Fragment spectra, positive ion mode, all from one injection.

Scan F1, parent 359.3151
69.0700; 29 C5H9+
71.0855; 147 C5H11+
81.0693; 140 C6H9+
83.0856; 134 C6H11+
85.1011; 197 C6H13+
95.0855; 447 C7H11+
97.1010; 178 C7H13+
99.1164; 37 C7H15+
109.1013; 245 C8H13+
111.1166; 95 C8H15+
113.1325; 38
123.1168; 162 C9H15+
125.1324; 28 C9H17+
137.1327; 102 C10H17+
153.1627; 40
249.2566; 72 C18H33+
267.2687; 907 C18H35O+ loss of C3H8O3
268.2718; 191
285.2795; 97 C18H37O2+ loss of C3H6O2
341.3054; 999 C21H41O3+ loss of H2O
342.3080; 231
-> [M+H]+ of C21H42O4. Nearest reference: MG 18:0; the fit is partial. Elutes at 16.1 min.

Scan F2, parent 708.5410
95.0859; 62 C7H11+
98.0603; 32
109.1014; 48 C8H13+
123.1172; 51 C9H15+
126.0547; 110 C6H8NO2+
137.1331; 40 C10H17+
144.0657; 114 C6H10NO3+
149.1326; 45 C11H17+
162.0765; 324 C6H12NO4+ (piece *C1C(N)C(O)C(O)C1(O)CO)
163.1490; 48 C12H19+
180.0868; 730 C6H14NO5+ (piece *OC1C(N)C(O)C(O)C1(O)CO)
181.0907; 57
191.1801; 66 C14H23+
192.0868; 53
204.0868; 111 C8H14NO5+
222.0972; 353 C8H16NO6+ (piece *C(O)COC1C(N)C(O)C(O)C1(O)CO)
564.5058; 32
565.5095; 37
672.5171; 46
690.5286; 130 C41H72NO7+ loss of H2O
691.5352; 53
708.5382; 999 C41H74NO8+ precursor
-> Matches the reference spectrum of Bacteriohopanetetrol carbapseudopentose ether. Formula C41H73NO8, ion [M+H]+, structure C1CCC(C)(C)C2CCC3(C)C(CCC4C5(C)CCC(C(C)CCC(O)C(O)C(O)COC6C(N)C(O)C(O)C6(O)CO)C5CCC43C)C12C. Compound class: Lipids and lipid-like molecules / Prenol lipids. Elutes at 14.9 min.

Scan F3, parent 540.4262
81.0698; 198 C6H9+
84.0810; 119 C5H10N+
95.0855; 64 C7H11+
102.0914; 739 C5H12NO+
103.0948; 40
123.1168; 565 C9H15+
124.1196; 65
128.1059; 74
283.2624; 905 C18H35O2+
284.2668; 175
340.3216; 876 C21H42NO2+
341.3221; 149
540.4254; 999 C31H58NO6+ precursor
-> Likely formula C31H57NO6 ([M+H]+, ion C31H58NO6+). Elutes at 13.9 min.
Ranked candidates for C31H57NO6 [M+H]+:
0.23 CCCCCCCCCCCCCCCC(=O)OCCN1C(C)(C)CC(OC(=O)CCC(=O)O)CC1(C)C (in silico)
0.77 not listed

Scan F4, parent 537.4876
81.0696; 102 C6H9+
83.0852; 164 C6H11+
85.1007; 74 C6H13+
95.0854; 117 C7H11+
97.0647; 89 C6H9O+
97.1009; 168 C7H13+
107.0857; 64 C8H11+
109.1017; 94 C8H13+
111.1171; 73 C8H15+
121.1013; 109 C9H13+
123.1168; 73 C9H15+
125.0960; 95 C8H13O+
135.1172; 153 C10H15+
139.1115; 73 C9H15O+
149.1329; 114 C11H17+
153.1275; 84 C10H17O+
163.1481; 99 C12H19+
233.2263; 246 C17H29+
251.2366; 994 C17H31O+
252.2408; 183
269.2471; 999 C17H33O2+
270.2512; 172
-> Composition C34H65O4+; not identified further. Class: Fatty Acyls. Elutes at 15.4 min.

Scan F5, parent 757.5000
81.0695; 59 C6H9+
95.0855; 81 C7H11+
97.1014; 49 C7H13+
135.1170; 45 C10H15+
195.0029; 999 C3H9NaO6P+
563.5009; 59
603.5327; 161 C37H72NaO4+
604.5362; 61
757.4998; 523 C39H75NaO10P+ precursor
-> Likely formula C39H75O10P ([M+Na]+, ion C39H75NaO10P+). Class: Glycerophospholipids. Elutes at 16.6 min.

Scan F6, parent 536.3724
81.0696; 84 C6H9+
93.0695; 54 C7H9+
106.0652; 58 C7H8N+
107.0847; 57 C8H11+
121.1014; 58 C9H13+
127.0749; 69 C7H11O2+
134.0598; 161 C8H8NO+
149.1328; 45 C11H17+
150.0548; 999 C8H8NO2+
151.0562; 58
190.0858; 81 C11H12NO2+
500.3528; 93 C34H46NO2+ loss of 2 H2O
501.3565; 62
518.3616; 223 C34H48NO3+ loss of H2O
519.3648; 72
536.3719; 65 C34H50NO4+ precursor
-> Formula only (level 4): ion C34H50NO4+; adduct uncertain. Elutes at 15.1 min.

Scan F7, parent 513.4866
71.0852; 91 C5H11+
81.0694; 83 C6H9+
83.0857; 97 C6H11+
85.1012; 124 C6H13+
95.0856; 200 C7H11+
97.1006; 53 C7H13+
103.0753; 34
109.1012; 125 C8H13+
123.1162; 81 C9H15+
125.1322; 30
137.1323; 47 C10H17+
221.2265; 50 C16H29+
239.2373; 999 C16H31O+
240.2409; 162
257.2479; 840 C16H33O2+
258.2514; 132
275.2589; 102 C16H35O3+
-> Composition C32H65O4+; not identified further. Class: Fatty Acyls. Elutes at 15.8 min.

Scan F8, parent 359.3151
67.0540; 34 C5H7+
71.0851; 128 C5H11+
81.0695; 200 C6H9+
83.0850; 122 C6H11+
85.1007; 245 C6H13+
95.0856; 440 C7H11+
96.0882; 39
97.1011; 215 C7H13+
99.1172; 48 C7H15+
109.1012; 252 C8H13+
111.1170; 115 C8H15+
123.1168; 134 C9H15+
125.1316; 34 C9H17+
127.1483; 33
137.1323; 89 C10H17+
151.1477; 56 C11H19+
249.2579; 92 C18H33+
267.2686; 904 C18H35O+ loss of C3H8O3
268.2721; 207
285.2794; 143 C18H37O2+ loss of C3H6O2
341.3055; 999 C21H41O3+ loss of H2O
342.3092; 217
-> Tentative: MG 18:0 (C21H42O4, [M+H]+). Belongs to monoacylglycerol. Elutes at 16.2 min.

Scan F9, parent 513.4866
71.0850; 97 C5H11+
81.0692; 61 C6H9+
83.0855; 67 C6H11+
85.1006; 126 C6H13+
89.0592; 47
95.0852; 193 C7H11+
97.1014; 58 C7H13+
109.1012; 122 C8H13+
123.1160; 59 C9H15+
125.1332; 45 C9H17+
221.2263; 50 C16H29+
239.2370; 999 C16H31O+
240.2404; 164
257.2474; 851 C16H33O2+
258.2506; 134
275.2584; 105 C16H35O3+
-> Composition C32H65O4+; not identified further. Class: Fatty Acyls. Elutes at 15.7 min.

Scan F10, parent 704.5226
71.0854; 72 C5H11+
81.0699; 168 C6H9+
83.0854; 165 C6H11+
85.1009; 92 C6H13+
95.0856; 356 C7H11+
97.1011; 151 C7H13+
109.1013; 194 C8H13+
121.1012; 141 C9H13+
123.1167; 114 C9H15+
135.1170; 120 C10H15+
137.1338; 77
162.0764; 200 C6H12NO4+
180.0868; 107 C6H14NO5+
233.2262; 63 C17H29+
239.2373; 118 C16H31O+
294.2801; 118 C19H36NO+
313.2740; 83 C19H37O3+
325.2760; 64
563.5016; 999 C36H67O4+
564.5054; 398
565.5083; 66
704.5193; 345 C38H75NO8P+ precursor
-> PE 33:1, C38H74NO8P, [M+H]+; phosphatidylethanolamine by its class-specific fragments. Elutes at 14.4 min.

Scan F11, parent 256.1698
144.0815; 91 C10H10N+
172.0748; 44 C11H10NO+ (piece *Cc1[nH]c2ccccc2c(=O)c1C)
173.0838; 564 C11H11NO+•
174.0879; 79
184.0752; 108 C12H10NO+ loss of C5H12
186.0911; 47 C12H12NO+ loss of C5H10
198.0921; 99 C13H12NO+ (piece *C=CCc1[nH]c2ccccc2c(=O)c1C)
256.1695; 999 C17H22NO+ precursor
-> [M+H]+ of 2-(2-Heptenyl)-3-methyl-4-quinolinol (C17H21NO); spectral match. CCCCC=CCc1[nH]c2ccccc2c(=O)c1C. Class: Organoheterocyclic compounds > Quinolines and derivatives. Elutes at 12.7 min.

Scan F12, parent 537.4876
81.0697; 90 C6H9+
83.0853; 150 C6H11+
95.0851; 176 C7H11+
97.1010; 152 C7H13+
109.1014; 92 C8H13+
111.0802; 80 C7H11O+
111.1166; 83 C8H15+
121.1011; 135 C9H13+
125.0961; 66 C8H13O+
129.0910; 72 C7H13O2+
135.1163; 138 C10H15+
139.1116; 108 C9H15O+
149.1316; 102 C11H17+
153.1271; 72 C10H17O+
163.1478; 103 C12H19+
181.1588; 67 C12H21O+
185.1537; 70 C11H21O2+
233.2264; 275 C17H29+
251.2374; 881 C17H31O+
252.2404; 159
269.2476; 999 C17H33O2+
270.2515; 124
-> Composition C34H65O4+; not identified further. Class: Fatty Acyls. Elutes at 15.4 min.

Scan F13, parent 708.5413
95.0861; 53 C7H11+
109.1016; 26 C8H13+
121.1015; 25
123.1164; 25 C9H15+
126.0548; 79 C6H8NO2+
137.1333; 34 C10H17+
144.0660; 78 C6H10NO3+
149.1322; 24 C11H17+
162.0763; 230 C6H12NO4+ (piece *C1C(N)C(O)C(O)C1(O)CO)
163.1483; 41 C12H19+
180.0868; 545 C6H14NO5+ (piece *OC1C(N)C(O)C(O)C1(O)CO)
181.0901; 34
191.1799; 50 C14H23+
192.0868; 46
204.0875; 82 C8H14NO5+
222.0978; 274 C8H16NO6+ (piece *C(O)COC1C(N)C(O)C(O)C1(O)CO)
564.5082; 38
565.5094; 45
672.5197; 39
690.5294; 96 C41H72NO7+ loss of H2O
691.5344; 47
708.5396; 999 C41H74NO8+ precursor
-> Neutral formula C41H73NO8 ([M+H]+); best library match Bacteriohopanetetrol carbapseudopentose ether, SMILES C1CC(C(C)CCC(O)C(O)C(O)COC2C(N)C(O)C(O)C2(O)CO)C2CCC3(C)C(CCC4C5(C)CCCC(C)(C)C5CCC43C)C12C. Belongs to Lipids and lipid-like molecules > Prenol lipids. Elutes at 14.9 min.

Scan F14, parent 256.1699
144.0810; 103 C10H10N+
173.0835; 552 C11H11NO+•
174.0879; 74
184.0754; 138 C12H10NO+ loss of C5H12
186.0908; 60 C12H12NO+ loss of C5H10
198.0922; 73 C13H12NO+ loss of C4H10
212.1085; 47
256.1693; 999 C17H22NO+ precursor
-> Composition C17H22NO+; not identified further. Class: Quinolines and derivatives. Elutes at 12.7 min.

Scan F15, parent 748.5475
69.0701; 52 C5H9+
81.0695; 181 C6H9+
83.0853; 182 C6H11+
85.1012; 80 C6H13+
95.0855; 327 C7H11+
97.1012; 254 C7H13+
109.1011; 181 C8H13+
111.1171; 80 C8H15+
121.1013; 58 C9H13+
123.1168; 93 C9H15+
125.1330; 60 C9H17+
135.1165; 89 C10H15+
155.0112; 64 C3H8O5P+
239.2355; 60 C16H31O+
279.2680; 96 C19H35O+
313.2743; 53 C19H37O3+
322.3115; 84 C21H40NO+
329.2660; 112
353.3055; 222 C22H41O3+
607.5281; 637 C38H71O5+
608.5326; 223
748.5466; 999 C40H79NO9P+ precursor
-> Likely formula C40H78NO9P ([M+H]+, ion C40H79NO9P+). Class: Glycerophospholipids. Elutes at 16.8 min.

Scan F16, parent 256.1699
130.0658; 42 C9H8N+
144.0816; 90 C10H10N+
172.0776; 43
173.0837; 682 C11H11NO+•
174.0875; 68
184.0764; 130 C12H10NO+ loss of C5H12
186.0923; 76 C12H12NO+ loss of C5H10
198.0923; 112 C13H12NO+ loss of C4H10
199.0974; 38
212.1078; 36 C14H14NO+ loss of C3H8
256.1695; 999 C17H22NO+ precursor
-> Composition C17H22NO+; not identified further. Class: Quinolines and derivatives. Elutes at 12.5 min.

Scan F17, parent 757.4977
81.0697; 59 C6H9+
83.0855; 54 C6H11+
95.0858; 66 C7H11+
135.1164; 43 C10H15+
195.0029; 999 C3H9NaO6P+
563.5036; 50
603.5366; 133
604.5390; 61
757.4973; 485 C39H75NaO10P+ precursor
-> Likely formula C39H75O10P ([M+Na]+, ion C39H75NaO10P+). Class: Glycerophospholipids. Elutes at 16.9 min.

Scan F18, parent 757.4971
83.0859; 72 C6H11+
109.1019; 70 C8H13+
121.1009; 54 C9H13+
195.0034; 999 C3H9NaO6P+
603.5334; 148 C37H72NaO4+
604.5406; 89
757.5000; 485 C39H75NaO10P+ precursor
-> Likely formula C39H75O10P ([M+Na]+, ion C39H75NaO10P+). Class: Glycerophospholipids. Elutes at 16.3 min.

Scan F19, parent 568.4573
81.0696; 224 C6H9+
84.0808; 126 C5H10N+
95.0860; 50 C7H11+
102.0914; 583 C5H12NO+
123.1167; 570 C9H15+
124.1203; 55
128.1075; 60 C7H14NO+
311.2946; 759 C20H39O2+
312.2975; 127
368.3528; 705 C23H46NO2+
369.3565; 185
568.4562; 999 C33H62NO6+ precursor
-> Likely formula C33H61NO6 ([M+H]+, ion C33H62NO6+). Class: Fatty Acyls. Elutes at 15.3 min.
Ranked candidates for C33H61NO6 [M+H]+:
0.22 CCCCCCCCCCCCCCCCCC(=O)OCCN1C(C)(C)CC(OC(=O)CCC(=O)O)CC1(C)C (in silico)
0.78 not listed

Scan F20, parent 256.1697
144.0805; 102 C10H10N+
172.0759; 55 C11H10NO+ (piece *Cc1[nH]c2ccccc2c(=O)c1C)
173.0833; 566 C11H11NO+•
174.0865; 96
184.0753; 137 C12H10NO+ loss of C5H12
186.0909; 81 C12H12NO+ loss of C5H10
198.0919; 98 C13H12NO+ (piece *C=CCc1[nH]c2ccccc2c(=O)c1C)
256.1693; 999 C17H22NO+ precursor
-> 2-(2-Heptenyl)-3-methyl-4-quinolinol, C17H21NO, [M+H]+, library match (level 2). SMILES CCCCC=CCc1[nH]c2ccccc2c(=O)c1C. Belongs to Organoheterocyclic compounds > Quinolines and derivatives. Elutes at 12.7 min.

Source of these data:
Organism: Burkholderia
Instrument: impact
This injection: time: 48 h; treatment: untreated control; strain: Burkholderia ambifaria H14274; medium: LB; extract: ethyl acetate
Dataset: Burkholderia trimethoprim LB
Repository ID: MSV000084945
